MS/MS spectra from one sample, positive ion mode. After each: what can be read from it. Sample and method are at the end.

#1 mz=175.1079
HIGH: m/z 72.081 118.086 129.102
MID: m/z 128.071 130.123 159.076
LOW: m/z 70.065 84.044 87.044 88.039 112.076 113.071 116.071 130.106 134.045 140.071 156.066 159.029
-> C7H14N2O3, [M+H]+: Gly-Val or an isomer (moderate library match). CC(C)C(NC(=O)CN)C(=O)O. Retention time: 22 s.
Assigned peaks: 70.065 = C4H8N+; 72.081 = C4H10N+; 84.044 = C4H6NO+; 87.044 = C4H7O2+; 113.071 = C5H9N2O+; 116.071 = C5H10NO2+; 118.086 = C5H12NO2+; 128.071 = C6H10NO2+; 129.102 = C6H13N2O+; 159.076 = C6H11N2O3+

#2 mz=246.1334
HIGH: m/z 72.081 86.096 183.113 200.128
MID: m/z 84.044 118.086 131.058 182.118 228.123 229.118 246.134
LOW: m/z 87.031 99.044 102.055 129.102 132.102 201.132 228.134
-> The ion is C11H20NO5+. Class: Carboxylic acids and derivatives. (p = 0.95). Retention time: 22 s.
Assigned peaks: 72.081 = C4H10N+; 84.044 = C4H6NO+; 86.096 = C5H12N+; 99.044 = C5H7O2+; 102.055 = C4H8NO2+; 118.086 = C5H12NO2+; 132.102 = C6H14NO2+; 182.118 = C10H16NO2+; 200.128 = C10H18NO3+; 228.123 = C11H18NO4+; 246.134 = C11H20NO5+ (precursor)

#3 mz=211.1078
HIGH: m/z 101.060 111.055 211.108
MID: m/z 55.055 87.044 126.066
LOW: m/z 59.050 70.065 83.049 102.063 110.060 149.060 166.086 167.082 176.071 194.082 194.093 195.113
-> The ion is C10H15N2O3+. (p = 0.99). Retention time: 23 s.
Assigned peaks: 55.055 = C4H7+; 59.050 = C3H7O+; 70.065 = C4H8N+; 83.049 = C5H7O+; 87.044 = C4H7O2+; 101.060 = C5H9O2+; 110.060 = C6H8NO+; 111.055 = C5H7N2O+; 149.060 = C9H9O2+; 166.086 = C9H12NO2+; 167.082 = C8H11N2O2+; 176.071 = C10H10NO2+; 194.082 = C10H12NO3+; 211.108 = C10H15N2O3+ (precursor)

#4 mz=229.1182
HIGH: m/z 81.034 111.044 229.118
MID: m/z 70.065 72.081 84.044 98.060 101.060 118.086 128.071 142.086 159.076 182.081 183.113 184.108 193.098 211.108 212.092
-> The ion is C10H17N2O4+. (p = 1.00). Retention time: 23 s.
Assigned peaks: 70.065 = C4H8N+; 72.081 = C4H10N+; 81.034 = C5H5O+; 84.044 = C4H6NO+; 98.060 = C5H8NO+; 101.060 = C5H9O2+; 111.044 = C6H7O2+; 118.086 = C5H12NO2+; 128.071 = C6H10NO2+; 142.086 = C7H12NO2+; 159.076 = C6H11N2O3+; 182.081 = C9H12NO3+; 183.113 = C9H15N2O2+; 193.098 = C10H13N2O2+; 211.108 = C10H15N2O3+; 212.092 = C10H14NO4+; 229.118 = C10H17N2O4+ (precursor)

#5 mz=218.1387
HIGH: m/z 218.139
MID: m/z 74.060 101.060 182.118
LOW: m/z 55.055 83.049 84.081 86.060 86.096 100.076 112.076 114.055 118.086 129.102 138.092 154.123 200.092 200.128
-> The ion is C10H20NO4+. (p = 1.00). Retention time: 23 s.
Assigned peaks: 55.055 = C4H7+; 74.060 = C3H8NO+; 83.049 = C5H7O+; 84.081 = C5H10N+; 86.060 = C4H8NO+; 86.096 = C5H12N+; 100.076 = C5H10NO+; 101.060 = C5H9O2+; 112.076 = C6H10NO+; 114.055 = C5H8NO2+; 118.086 = C5H12NO2+; 138.092 = C8H12NO+; 154.123 = C9H16NO+; 182.118 = C10H16NO2+; 200.128 = C10H18NO3+; 218.139 = C10H20NO4+ (precursor)

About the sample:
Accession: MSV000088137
